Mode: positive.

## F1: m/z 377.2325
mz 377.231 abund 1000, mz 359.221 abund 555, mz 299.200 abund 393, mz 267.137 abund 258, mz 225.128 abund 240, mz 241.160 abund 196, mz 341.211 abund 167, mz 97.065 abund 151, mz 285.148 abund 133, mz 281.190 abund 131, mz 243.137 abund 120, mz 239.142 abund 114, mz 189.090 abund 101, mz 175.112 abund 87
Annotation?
Ion formula C22H33O5+; adduct and structure open. Confidence 1.00. Eluted at 8.1 min.
Peak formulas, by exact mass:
- 377.231 precursor
- 359.221 C22H31O4+ (loss of H2O)
- 341.211 C22H29O3+ (loss of 2 H2O)
- 299.200 C20H27O2+ (loss of C2H6O3)
- 281.190 C20H25O+ (loss of C2H8O4)
- 243.137 C16H19O2+
- 241.160 C17H21O+
- 189.090 C12H13O2+
- 175.112 C12H15O+
- 97.065 C6H9O+

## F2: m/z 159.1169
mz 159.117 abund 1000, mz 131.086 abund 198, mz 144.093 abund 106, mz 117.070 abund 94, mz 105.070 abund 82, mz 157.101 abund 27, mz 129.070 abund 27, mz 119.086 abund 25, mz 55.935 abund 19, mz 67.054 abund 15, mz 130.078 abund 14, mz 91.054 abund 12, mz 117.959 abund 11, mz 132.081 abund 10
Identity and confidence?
Ion formula C12H15+; adduct and structure open. Confidence 1.00. Eluted at 8.2 min.
Peak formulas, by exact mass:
- 159.117 precursor
- 144.093 C11H12+•
- 131.086 C10H11+ (loss of C2H4)
- 129.070 C10H9+ (loss of C2H6)
- 119.086 C9H11+ (loss of C3H4)
- 117.070 C9H9+ (loss of C3H6)
- 105.070 C8H9+ (loss of C4H6)
- 91.054 C7H7+ (loss of C5H8)
- 67.054 C5H7+ (loss of C7H8)

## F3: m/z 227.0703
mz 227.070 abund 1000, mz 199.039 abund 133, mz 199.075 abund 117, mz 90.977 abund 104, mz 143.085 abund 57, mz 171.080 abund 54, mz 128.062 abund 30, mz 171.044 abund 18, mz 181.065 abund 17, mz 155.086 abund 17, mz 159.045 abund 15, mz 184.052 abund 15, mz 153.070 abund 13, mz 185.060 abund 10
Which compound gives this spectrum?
Ion formula C14H11O3+; adduct and structure open. May be an in-source fragment. Confidence 0.99. Eluted at 8.5 min.
Peak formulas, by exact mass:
- 227.070 precursor
- 199.075 C13H11O2+ (loss of CO)
- 199.039 C12H7O3+ (loss of C2H4)
- 185.060 C12H9O2+ (loss of C2H2O)
- 184.052 C12H8O2+•
- 181.065 C13H9O+ (loss of CH2O2)
- 171.080 C12H11O+ (loss of C2O2)
- 171.044 C11H7O2+ (loss of C3H4O)
- 159.045 C10H7O2+ (loss of C4H4O)
- 155.086 C12H11+ (loss of C2O3)
- 153.070 C12H9+ (loss of C2H2O3)
- 143.085 C11H11+ (loss of C3O3)
- 128.062 C10H8+•

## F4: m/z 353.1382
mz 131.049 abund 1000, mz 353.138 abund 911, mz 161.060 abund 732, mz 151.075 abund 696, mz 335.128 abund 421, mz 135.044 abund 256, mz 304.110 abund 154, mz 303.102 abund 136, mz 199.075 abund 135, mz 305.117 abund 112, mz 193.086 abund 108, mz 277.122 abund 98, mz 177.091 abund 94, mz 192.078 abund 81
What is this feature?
Ion formula C21H21O5+; adduct and structure open. Confidence 1.00. Eluted at 8.4 min.
Peak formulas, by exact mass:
- 353.138 precursor
- 335.128 C21H19O4+ (loss of H2O)
- 305.117 C20H17O3+ (loss of CH4O2)
- 304.110 C20H16O3+•
- 303.102 C20H15O3+ (loss of CH6O2)
- 277.122 C19H17O2+ (loss of C2H4O3)
- 199.075 C13H11O2+
- 193.086 C11H13O3+
- 177.091 C11H13O2+
- 161.060 C10H9O2+
- 151.075 C9H11O2+
- 135.044 C8H7O2+
- 131.049 C9H7O+

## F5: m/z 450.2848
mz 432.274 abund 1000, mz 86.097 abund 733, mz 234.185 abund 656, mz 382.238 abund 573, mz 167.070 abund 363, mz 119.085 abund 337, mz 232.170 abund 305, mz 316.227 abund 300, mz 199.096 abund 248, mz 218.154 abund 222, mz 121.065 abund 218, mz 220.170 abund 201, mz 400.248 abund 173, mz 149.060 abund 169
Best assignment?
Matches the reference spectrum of $:00in-source. Formula C25H39NO6, ion [M+H]+, structure C(=O)(C=CC(O)C(O)CCC(C)=CC1C=C(C)C(C)C2C(CC(C)C)NC(=O)C12O)OC. Eluted at 8.4 min.
Peak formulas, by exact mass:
- 432.274 C25H38NO5+ (loss of H2O)
- 400.248 C24H34NO4+ (loss of CH6O2)
- 382.238 C24H32NO3+ (loss of CH8O3)
- 316.227 C20H30NO2+
- 234.185 C15H24NO+
- 232.170 C15H22NO+
- 220.170 C14H22NO+
- 218.154 C14H20NO+
- 199.096 C10H15O4+
- 167.070 C9H11O3+
- 149.060 C9H9O2+
- 121.065 C8H9O+
- 119.085 C9H11+
- 86.097 C5H12N+

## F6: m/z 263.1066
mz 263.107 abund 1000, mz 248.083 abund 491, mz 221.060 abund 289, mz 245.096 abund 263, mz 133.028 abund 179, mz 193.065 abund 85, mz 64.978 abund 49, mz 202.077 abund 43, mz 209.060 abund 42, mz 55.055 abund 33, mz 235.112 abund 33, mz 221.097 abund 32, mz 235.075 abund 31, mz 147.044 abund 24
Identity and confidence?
Ion formula C18H15O2+; adduct and structure open. Confidence 0.98. Eluted at 7.5 min.
Peak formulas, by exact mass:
- 263.107 precursor
- 248.083 C17H12O2+•
- 245.096 C18H13O+ (loss of H2O)
- 235.112 C17H15O+ (loss of CO)
- 235.075 C16H11O2+ (loss of C2H4)
- 221.060 C15H9O2+ (loss of C3H6)
- 209.060 C14H9O2+ (loss of C4H6)
- 193.065 C14H9O+ (loss of C4H6O)
- 147.044 C9H7O2+
- 133.028 C8H5O2+
- 55.055 C4H7+

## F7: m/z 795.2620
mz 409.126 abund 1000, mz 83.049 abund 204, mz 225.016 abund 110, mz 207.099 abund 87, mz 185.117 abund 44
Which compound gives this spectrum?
Ion formula C42H44NaO14+; adduct and structure open. Confidence 1.00. Eluted at 7.9 min.
Peak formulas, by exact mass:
- 409.126 C21H22NaO7+
- 225.016 C11H6NaO4+
- 207.099 C10H16NaO3+
- 185.117 C10H17O3+
- 83.049 C5H7O+

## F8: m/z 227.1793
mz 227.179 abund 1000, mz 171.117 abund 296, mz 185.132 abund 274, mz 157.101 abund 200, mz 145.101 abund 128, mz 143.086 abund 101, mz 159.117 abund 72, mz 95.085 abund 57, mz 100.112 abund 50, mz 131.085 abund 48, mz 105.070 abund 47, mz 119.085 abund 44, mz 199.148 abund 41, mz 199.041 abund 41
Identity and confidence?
Ion formula C17H23+; adduct and structure open. Confidence 1.00. Eluted at 8.2 min.
Peak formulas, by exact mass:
- 227.179 precursor
- 199.148 C15H19+ (loss of C2H4)
- 185.132 C14H17+ (loss of C3H6)
- 171.117 C13H15+ (loss of C4H8)
- 159.117 C12H15+ (loss of C5H8)
- 157.101 C12H13+ (loss of C5H10)
- 145.101 C11H13+ (loss of C6H10)
- 143.086 C11H11+ (loss of C6H12)
- 131.085 C10H11+ (loss of C7H12)
- 119.085 C9H11+
- 105.070 C8H9+
- 95.085 C7H11+

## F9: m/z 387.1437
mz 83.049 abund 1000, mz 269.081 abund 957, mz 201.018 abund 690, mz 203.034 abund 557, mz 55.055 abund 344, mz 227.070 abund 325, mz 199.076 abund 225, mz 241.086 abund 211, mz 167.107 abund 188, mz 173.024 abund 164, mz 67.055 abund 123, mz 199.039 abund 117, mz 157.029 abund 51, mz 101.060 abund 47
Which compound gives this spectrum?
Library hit: [3-hydroxy-3-methyl-1-(7-oxofuro[3,2-g]chromen-9-yl)oxybutan-2-yl] (Z)-2-methylbut-2-enoate; C21H22O7; [M+H]+; CC=C(C)C(=O)OC(COc1c2occc2cc2ccc(=O)oc12)C(C)(C)O. The spectrum does not separate it from [3-hydroxy-2-methyl-4-(7-oxofuro[3,2-g]chromen-9-yl)oxybutan-2-yl] (Z)-2-methylbut-2-enoate (CC=C(C)C(=O)OC(C)(C)C(O)COc1c2occc2cc2ccc(=O)oc12). Eluted at 7.8 min.
Peak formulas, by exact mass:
- 269.081 C16H13O4+
- 241.086 C15H13O3+
- 227.070 C14H11O3+
- 203.034 C11H7O4+
- 199.076 C13H11O2+
- 199.039 C12H7O3+
- 167.107 C10H15O2+
- 101.060 C5H9O2+
- 83.049 C5H7O+
- 67.055 C5H7+
- 55.055 C4H7+

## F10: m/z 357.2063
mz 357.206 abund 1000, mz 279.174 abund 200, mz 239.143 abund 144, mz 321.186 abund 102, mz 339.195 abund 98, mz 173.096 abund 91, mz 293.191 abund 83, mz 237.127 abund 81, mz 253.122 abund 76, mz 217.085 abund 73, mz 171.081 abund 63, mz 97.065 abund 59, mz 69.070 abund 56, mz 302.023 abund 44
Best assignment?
Ion formula C22H29O4+; adduct and structure open. Class: Steroids and steroid derivatives. Confidence 1.00. Eluted at 7.7 min.
Peak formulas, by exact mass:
- 357.206 precursor
- 339.195 C22H27O3+ (loss of H2O)
- 321.186 C22H25O2+ (loss of 2 H2O)
- 293.191 C21H25O+ (loss of CH2O2 + H2O)
- 279.174 C20H23O+ (loss of C2H6O3)
- 253.122 C17H17O2+
- 239.143 C17H19O+
- 237.127 C17H17O+
- 217.085 C13H13O3+
- 173.096 C12H13O+
- 171.081 C12H11O+
- 97.065 C6H9O+
- 69.070 C5H9+

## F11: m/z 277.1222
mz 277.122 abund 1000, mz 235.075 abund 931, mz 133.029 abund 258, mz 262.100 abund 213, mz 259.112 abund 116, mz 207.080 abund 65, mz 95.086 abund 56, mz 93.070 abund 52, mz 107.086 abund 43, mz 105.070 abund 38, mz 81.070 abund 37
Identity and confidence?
Ion formula C19H17O2+; adduct and structure open. Confidence 0.99. Eluted at 7.6 min.
Candidates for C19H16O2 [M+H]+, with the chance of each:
- 2-[(4-propan-2-ylphenyl)methylidene]indene-1,3-dione, CC(C)c1ccc(C=C2C(=O)c3ccccc3C2=O)cc1 (0.15)
- 2-(4-propan-2-ylphenyl)naphthalene-1,4-dione, CC(C)c1ccc(C2=CC(=O)c3ccccc3C2=O)cc1 (0.03)
- other (0.82)
Peak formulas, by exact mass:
- 277.122 precursor
- 262.100 C18H14O2+•
- 259.112 C19H15O+ (loss of H2O)
- 235.075 C16H11O2+ (loss of C3H6)
- 207.080 C15H11O+ (loss of C4H6O)
- 133.029 C8H5O2+
- 107.086 C8H11+
- 105.070 C8H9+
- 95.086 C7H11+
- 93.070 C7H9+
- 81.070 C6H9+

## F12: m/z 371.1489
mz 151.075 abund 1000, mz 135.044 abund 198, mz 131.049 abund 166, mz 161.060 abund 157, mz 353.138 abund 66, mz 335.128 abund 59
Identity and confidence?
Neutral formula C21H22O6 ([M+H]+); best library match 4-(1,3-benzodioxol-5-ylmethyl)-3-[(3,4-dimethoxyphenyl)methyl]oxolan-2-one, SMILES COc1ccc(CC2C(=O)OCC2Cc2ccc3c(c2)OCO3)cc1OC. Eluted at 8.4 min.
Peak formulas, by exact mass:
- 353.138 C21H21O5+ (loss of H2O)
- 335.128 C21H19O4+ (loss of 2 H2O)
- 161.060 C10H9O2+
- 151.075 C9H11O2+ from *Cc1ccc(OC)c(OC)c1
- 135.044 C8H7O2+ methylenedioxybenzyl or methoxybenzoyl
- 131.049 C9H7O+

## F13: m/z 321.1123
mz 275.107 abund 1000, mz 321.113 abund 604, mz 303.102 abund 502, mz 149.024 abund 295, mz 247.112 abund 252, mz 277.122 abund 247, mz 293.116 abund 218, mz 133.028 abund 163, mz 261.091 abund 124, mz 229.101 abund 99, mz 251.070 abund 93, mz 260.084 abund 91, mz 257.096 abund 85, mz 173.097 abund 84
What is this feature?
Ion formula C20H17O4+; adduct and structure open. Confidence 1.00. Eluted at 7.7 min.
Peak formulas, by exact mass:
- 321.113 precursor
- 303.102 C20H15O3+ (loss of H2O)
- 277.122 C19H17O2+ (loss of CO2)
- 275.107 C19H15O2+ (loss of CH2O2)
- 261.091 C18H13O2+ (loss of C2H4O2)
- 257.096 C19H13O+ (loss of CH2O2 + H2O)
- 251.070 C16H11O3+ (loss of C4H6O)
- 247.112 C18H15O+ (loss of C2H2O3)
- 229.101 C18H13+ (loss of C2H4O4)
- 173.097 C12H13O+
- 149.024 C8H5O3+
- 133.028 C8H5O2+

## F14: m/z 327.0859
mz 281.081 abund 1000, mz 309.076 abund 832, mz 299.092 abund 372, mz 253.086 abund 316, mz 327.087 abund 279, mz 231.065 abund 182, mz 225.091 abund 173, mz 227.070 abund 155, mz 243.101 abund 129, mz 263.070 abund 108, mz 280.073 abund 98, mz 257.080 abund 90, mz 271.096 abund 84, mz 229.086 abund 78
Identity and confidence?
Ion formula C18H15O6+; adduct and structure open. Confidence 1.00. Eluted at 7.5 min.
Peak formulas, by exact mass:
- 327.087 precursor
- 309.076 C18H13O5+ (loss of H2O)
- 299.092 C17H15O5+ (loss of CO)
- 281.081 C17H13O4+ (loss of CH2O2)
- 271.096 C16H15O4+ (loss of C2O2)
- 263.070 C17H11O3+ (loss of CH2O2 + H2O)
- 257.080 C15H13O4+ (loss of C3H2O2)
- 253.086 C16H13O3+ (loss of C2H2O3)
- 243.101 C15H15O3+ (loss of C3O3)
- 231.065 C13H11O4+ (loss of C5H4O2)
- 229.086 C14H13O3+ (loss of C4H2O3)
- 227.070 C14H11O3+
- 225.091 C15H13O2+

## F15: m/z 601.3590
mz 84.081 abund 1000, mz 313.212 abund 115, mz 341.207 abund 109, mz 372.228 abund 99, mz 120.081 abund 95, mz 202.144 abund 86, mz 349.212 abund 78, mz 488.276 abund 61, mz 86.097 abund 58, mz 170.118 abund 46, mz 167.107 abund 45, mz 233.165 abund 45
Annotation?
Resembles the [M+H]+ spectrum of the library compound (CCC(C)C1NC(=O)C(Cc2ccccc2)NC(=O)C(CCCCCC(=O)C(O)CO)NC(=O)C2CCCCN2C1=O, m/z 587.3439); the precursor differs by +CH2. Ion C32H49N4O7+, neutral C32H48N4O7. Likely change: one more CH2 (methylated form or homolog). Eluted at 7.6 min.
Peak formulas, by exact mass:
- 488.276 C26H38N3O6+
- 372.228 C21H30N3O3+
- 349.212 C19H29N2O4+
- 341.207 C17H29N2O5+
- 313.212 C16H29N2O4+
- 233.165 C14H21N2O+
- 202.144 C10H20NO3+
- 170.118 C9H16NO2+
- 167.107 C10H15O2+
- 120.081 C8H10N+
- 86.097 C5H12N+
- 84.081 C5H10N+

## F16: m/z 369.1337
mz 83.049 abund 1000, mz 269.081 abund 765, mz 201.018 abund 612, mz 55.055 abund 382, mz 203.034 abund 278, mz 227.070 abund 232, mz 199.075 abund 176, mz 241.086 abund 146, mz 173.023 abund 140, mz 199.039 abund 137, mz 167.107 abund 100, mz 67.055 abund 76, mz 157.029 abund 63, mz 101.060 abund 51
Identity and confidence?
Ion formula C21H21O6+; adduct and structure open. Confidence 1.00. Eluted at 7.8 min.
Peak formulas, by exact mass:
- 269.081 C16H13O4+
- 241.086 C15H13O3+
- 227.070 C14H11O3+
- 203.034 C11H7O4+
- 199.075 C13H11O2+
- 199.039 C12H7O3+
- 167.107 C10H15O2+
- 101.060 C5H9O2+
- 83.049 C5H7O+
- 67.055 C5H7+
- 55.055 C4H7+

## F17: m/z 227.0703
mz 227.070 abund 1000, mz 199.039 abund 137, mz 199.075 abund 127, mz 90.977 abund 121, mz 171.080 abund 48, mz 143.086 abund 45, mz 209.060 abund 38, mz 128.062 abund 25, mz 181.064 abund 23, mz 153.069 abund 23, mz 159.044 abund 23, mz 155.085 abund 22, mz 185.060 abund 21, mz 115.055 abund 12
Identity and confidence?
Ion formula C14H11O3+; adduct and structure open. Confidence 0.99. Eluted at 7.6 min.
Candidates, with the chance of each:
- 8-(2-hydroxypropan-2-yl)furo[2,3-h]chromen-2-one, CC(C)(O)c1cc2c(ccc3ccc(=O)oc32)o1 as [M+H-H2O]+ (0.04)
- 9-prop-2-enylfuro[3,2-g]chromen-7-one, C=CCc1c2occc2cc2ccc(=O)oc12 as [M+H]+ (0.04)
- Oroselone, C=C(C)c1cc2c(ccc3ccc(=O)oc32)o1 as [M+H]+ (0.03)
- other (0.89)
Peak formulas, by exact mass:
- 227.070 precursor
- 209.060 C14H9O2+ (loss of H2O)
- 199.075 C13H11O2+ (loss of CO)
- 199.039 C12H7O3+ (loss of C2H4)
- 185.060 C12H9O2+ (loss of C2H2O)
- 181.064 C13H9O+ (loss of CH2O2)
- 171.080 C12H11O+ (loss of C2O2)
- 159.044 C10H7O2+ (loss of C4H4O)
- 155.085 C12H11+ (loss of C2O3)
- 153.069 C12H9+ (loss of C2H2O3)
- 143.086 C11H11+ (loss of C3O3)
- 128.062 C10H8+•
- 115.055 C9H7+

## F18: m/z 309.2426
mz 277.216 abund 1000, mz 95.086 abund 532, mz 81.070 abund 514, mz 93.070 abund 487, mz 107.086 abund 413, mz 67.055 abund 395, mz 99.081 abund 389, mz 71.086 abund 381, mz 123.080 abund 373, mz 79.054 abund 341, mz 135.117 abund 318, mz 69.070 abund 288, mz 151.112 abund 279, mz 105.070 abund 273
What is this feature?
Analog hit: FA 18:3;O | [M+H]+ | delta +14.0157 | +CH2. Likely C19H32O3, observed as [M+H]+. Probably one more CH2 (methylated form or homolog); the site is not known. The link is tentative. Eluted at 8.0 min.
Peak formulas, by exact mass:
- 277.216 C18H29O2+ (loss of CH4O)
- 151.112 C10H15O+
- 135.117 C10H15+
- 123.080 C8H11O+
- 107.086 C8H11+
- 105.070 C8H9+
- 99.081 C6H11O+
- 95.086 C7H11+
- 93.070 C7H9+
- 81.070 C6H9+
- 79.054 C6H7+
- 71.086 C5H11+
- 69.070 C5H9+
- 67.055 C5H7+

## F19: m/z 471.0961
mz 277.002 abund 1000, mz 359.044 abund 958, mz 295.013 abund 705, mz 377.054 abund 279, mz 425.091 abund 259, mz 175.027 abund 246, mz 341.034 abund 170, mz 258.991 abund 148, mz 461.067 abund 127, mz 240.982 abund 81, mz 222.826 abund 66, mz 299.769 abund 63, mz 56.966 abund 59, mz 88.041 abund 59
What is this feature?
No confident match or formula. Eluted at 7.9 min.

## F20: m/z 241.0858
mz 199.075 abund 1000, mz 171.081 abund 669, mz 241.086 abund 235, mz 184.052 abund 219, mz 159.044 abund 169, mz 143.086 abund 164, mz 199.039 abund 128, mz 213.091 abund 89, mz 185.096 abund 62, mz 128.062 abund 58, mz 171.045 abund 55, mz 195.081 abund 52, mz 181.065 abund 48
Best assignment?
Ion formula C15H13O3+; adduct and structure open. Confidence 0.99. Eluted at 7.9 min.
Peak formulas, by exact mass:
- 241.086 precursor
- 213.091 C14H13O2+ (loss of CO)
- 199.075 C13H11O2+ (loss of C2H2O)
- 199.039 C12H7O3+ (loss of C3H6)
- 195.081 C14H11O+ (loss of CH2O2)
- 185.096 C13H13O+ (loss of C2O2)
- 184.052 C12H8O2+•
- 181.065 C13H9O+ (loss of C2H4O2)
- 171.081 C12H11O+ (loss of C3H2O2)
- 171.045 C11H7O2+ (loss of C4H6O)
- 159.044 C10H7O2+ (loss of C5H6O)
- 143.086 C11H11+ (loss of C4H2O3)

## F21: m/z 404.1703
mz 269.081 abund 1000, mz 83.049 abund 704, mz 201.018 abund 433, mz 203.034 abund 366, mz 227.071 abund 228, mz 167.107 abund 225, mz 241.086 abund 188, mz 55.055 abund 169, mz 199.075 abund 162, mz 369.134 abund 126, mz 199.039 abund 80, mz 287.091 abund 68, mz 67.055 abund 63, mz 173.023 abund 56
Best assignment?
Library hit: [3-hydroxy-3-methyl-1-(7-oxofuro[3,2-g]chromen-9-yl)oxybutan-2-yl] (Z)-2-methylbut-2-enoate; C21H22O7; [M+NH4]+; c1cc2cc3ccc(=O)oc3c(OCC(OC(=O)C(C)=CC)C(C)(C)O)c2o1. The spectrum does not separate it from [3-hydroxy-2-methyl-4-(7-oxofuro[3,2-g]chromen-9-yl)oxybutan-2-yl] (Z)-2-methylbut-2-enoate (CC=C(C)C(=O)OC(C)(C)C(O)COc1c2occc2cc2ccc(=O)oc12). Eluted at 7.8 min.
Peak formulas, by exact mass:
- 369.134 C21H21O6+ (loss of H2O + NH3)
- 287.091 C16H15O5+
- 269.081 C16H13O4+
- 241.086 C15H13O3+
- 227.071 C14H11O3+
- 203.034 C11H7O4+
- 199.075 C13H11O2+
- 199.039 C12H7O3+
- 167.107 C10H15O2+
- 83.049 C5H7O+
- 67.055 C5H7+
- 55.055 C4H7+

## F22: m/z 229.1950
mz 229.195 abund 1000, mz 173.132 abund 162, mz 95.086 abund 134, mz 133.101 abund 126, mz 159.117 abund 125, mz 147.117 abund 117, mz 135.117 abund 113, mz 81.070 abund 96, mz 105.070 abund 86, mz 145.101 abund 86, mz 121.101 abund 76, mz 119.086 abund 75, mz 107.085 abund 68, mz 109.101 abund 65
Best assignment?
Ion formula C17H25+; adduct and structure open. Confidence 0.99. Eluted at 8.2 min.
Peak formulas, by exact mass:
- 229.195 precursor
- 173.132 C13H17+ (loss of C4H8)
- 159.117 C12H15+ (loss of C5H10)
- 147.117 C11H15+ (loss of C6H10)
- 145.101 C11H13+ (loss of C6H12)
- 135.117 C10H15+ (loss of C7H10)
- 133.101 C10H13+ (loss of C7H12)
- 121.101 C9H13+
- 119.086 C9H11+
- 109.101 C8H13+
- 107.085 C8H11+
- 105.070 C8H9+
- 95.086 C7H11+
- 81.070 C6H9+

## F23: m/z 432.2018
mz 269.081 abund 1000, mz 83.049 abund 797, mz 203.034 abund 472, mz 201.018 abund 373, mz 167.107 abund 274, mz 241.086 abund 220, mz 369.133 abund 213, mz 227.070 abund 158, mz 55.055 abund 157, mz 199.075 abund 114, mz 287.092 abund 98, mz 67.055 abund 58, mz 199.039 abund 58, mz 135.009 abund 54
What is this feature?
Ion C23H30NO7+, likely [M+NH4]+ of C23H26O7; structure open. Class: Coumarins and derivatives. Confidence 0.99. Eluted at 7.8 min.
Candidates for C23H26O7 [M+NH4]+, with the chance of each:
- CC=C(C)C(=O)OC(COc1c2occc2cc2ccc(=O)oc12)C(C)(C)OCC (in silico) (0.17)
- other (0.83)
Peak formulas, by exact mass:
- 369.133 C21H21O6+ (loss of C2H9NO)
- 287.092 C16H15O5+
- 269.081 C16H13O4+
- 241.086 C15H13O3+
- 227.070 C14H11O3+
- 203.034 C11H7O4+
- 199.075 C13H11O2+
- 199.039 C12H7O3+
- 167.107 C10H15O2+
- 83.049 C5H7O+
- 67.055 C5H7+
- 55.055 C4H7+

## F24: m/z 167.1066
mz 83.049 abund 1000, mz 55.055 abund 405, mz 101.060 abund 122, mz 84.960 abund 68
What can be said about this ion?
Ion formula C10H15O2+; adduct and structure open. Confidence 1.00. Eluted at 7.9 min.
Peak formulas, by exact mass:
- 101.060 C5H9O2+ (loss of C5H6)
- 83.049 C5H7O+ (loss of C5H8O)
- 55.055 C4H7+

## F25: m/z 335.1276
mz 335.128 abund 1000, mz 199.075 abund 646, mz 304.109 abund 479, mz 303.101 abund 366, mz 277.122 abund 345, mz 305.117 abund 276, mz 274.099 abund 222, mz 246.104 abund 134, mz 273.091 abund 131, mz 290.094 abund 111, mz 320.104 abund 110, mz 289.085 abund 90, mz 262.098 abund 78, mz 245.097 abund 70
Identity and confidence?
Ion formula C21H19O4+; adduct and structure open. Confidence 1.00. Eluted at 8.4 min.
Peak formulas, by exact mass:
- 335.128 precursor
- 320.104 C20H16O4+•
- 305.117 C20H17O3+ (loss of CH2O)
- 304.109 C20H16O3+•
- 303.101 C20H15O3+ (loss of CH4O)
- 290.094 C19H14O3+•
- 289.085 C19H13O3+ (loss of C2H6O)
- 277.122 C19H17O2+ (loss of C2H2O2)
- 274.099 C19H14O2+•
- 273.091 C19H13O2+ (loss of C2H6O2)
- 262.098 C18H14O2+•
- 246.104 C18H14O+•
- 245.097 C18H13O+ (loss of C3H6O3)
- 199.075 C13H11O2+

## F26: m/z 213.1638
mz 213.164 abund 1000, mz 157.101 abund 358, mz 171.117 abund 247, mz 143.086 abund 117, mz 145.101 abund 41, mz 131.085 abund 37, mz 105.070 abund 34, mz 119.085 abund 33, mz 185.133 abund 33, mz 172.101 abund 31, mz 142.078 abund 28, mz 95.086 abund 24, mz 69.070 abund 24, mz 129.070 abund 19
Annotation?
Ion formula C16H21+; adduct and structure open. Confidence 1.00. Eluted at 8.2 min.
Peak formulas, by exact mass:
- 213.164 precursor
- 185.133 C14H17+ (loss of C2H4)
- 171.117 C13H15+ (loss of C3H6)
- 157.101 C12H13+ (loss of C4H8)
- 145.101 C11H13+ (loss of C5H8)
- 143.086 C11H11+ (loss of C5H10)
- 131.085 C10H11+ (loss of C6H10)
- 129.070 C10H9+ (loss of C6H12)
- 119.085 C9H11+ (loss of C7H10)
- 105.070 C8H9+
- 95.086 C7H11+
- 69.070 C5H9+

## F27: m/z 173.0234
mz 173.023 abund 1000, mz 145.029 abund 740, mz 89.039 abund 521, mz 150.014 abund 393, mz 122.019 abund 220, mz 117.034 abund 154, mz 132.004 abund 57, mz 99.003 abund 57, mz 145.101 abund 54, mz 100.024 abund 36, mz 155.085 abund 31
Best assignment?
Ion formula C10H5O3+; adduct and structure open. Confidence 0.98. Eluted at 7.9 min.
Candidates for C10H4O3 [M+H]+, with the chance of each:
- O=c1oc(=O)c2c3ccccc3c1=2 (0.08)
- naphtho[1,2-b]oxirene-2,3-dione, O=c1c2oc=2c2ccccc2c1=O (0.07)
- other (0.85)
Peak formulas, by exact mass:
- 173.023 precursor
- 145.029 C9H5O2+ (loss of CO)
- 117.034 C8H5O+ (loss of C2O2)
- 89.039 C7H5+ (loss of C3O3)

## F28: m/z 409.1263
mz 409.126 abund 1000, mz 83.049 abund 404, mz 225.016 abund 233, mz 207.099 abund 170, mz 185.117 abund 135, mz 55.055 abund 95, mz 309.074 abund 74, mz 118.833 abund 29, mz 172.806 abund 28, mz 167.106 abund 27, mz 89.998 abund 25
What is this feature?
Level 2: [3-hydroxy-3-methyl-1-(7-oxofuro[3,2-g]chromen-9-yl)oxybutan-2-yl] (Z)-2-methylbut-2-enoate | C21H22O7 | [M+Na]+ | c1cc2cc3ccc(=O)oc3c(OCC(OC(=O)C(C)=CC)C(C)(C)O)c2o1 Alternative with the same formula: [3-hydroxy-2-methyl-4-(7-oxofuro[3,2-g]chromen-9-yl)oxybutan-2-yl] (Z)-2-methylbut-2-enoate (CC=C(C)C(=O)OC(C)(C)C(O)COc1c2occc2cc2ccc(=O)oc12). Eluted at 8.0 min.
Peak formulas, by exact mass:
- 409.126 precursor
- 309.074 C16H14NaO5+
- 225.016 C11H6NaO4+
- 207.099 C10H16NaO3+
- 185.117 C10H17O3+
- 167.106 C10H15O2+
- 83.049 C5H7O+
- 55.055 C4H7+

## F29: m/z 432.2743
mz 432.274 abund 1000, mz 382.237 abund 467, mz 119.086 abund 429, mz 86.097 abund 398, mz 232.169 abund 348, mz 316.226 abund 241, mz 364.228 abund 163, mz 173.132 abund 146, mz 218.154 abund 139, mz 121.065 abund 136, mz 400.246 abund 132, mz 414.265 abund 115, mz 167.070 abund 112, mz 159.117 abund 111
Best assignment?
Ion formula C25H38NO5+; adduct and structure open. Confidence 1.00. Eluted at 8.3 min.
Peak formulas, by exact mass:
- 432.274 precursor
- 414.265 C25H36NO4+ (loss of H2O)
- 382.237 C24H32NO3+ (loss of CH6O2)
- 364.228 C24H30NO2+ (loss of CH8O3)
- 316.226 C20H30NO2+
- 232.169 C15H22NO+
- 218.154 C14H20NO+
- 173.132 C13H17+
- 167.070 C9H11O3+
- 159.117 C12H15+
- 121.065 C8H9O+
- 119.086 C9H11+
- 86.097 C5H12N+

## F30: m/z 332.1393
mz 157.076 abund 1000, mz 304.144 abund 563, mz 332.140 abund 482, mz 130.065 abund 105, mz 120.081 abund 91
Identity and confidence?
Ion formula probably C20H18N3O2+. Confidence 0.78. Eluted at 8.2 min.
Peak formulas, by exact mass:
- 332.140 precursor
- 304.144 C19H18N3O+ (loss of CO)
- 157.076 C10H9N2+
- 130.065 C9H8N+
- 120.081 C8H10N+

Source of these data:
Mass spectrometer: Q Exactive
Preparation in this study: Natural product library plates analysed by LC-MS/MS, Q Exactive, positive ionisation mode.
Method: Q Exactive, positive mode
Material: natural product library plate
Dataset: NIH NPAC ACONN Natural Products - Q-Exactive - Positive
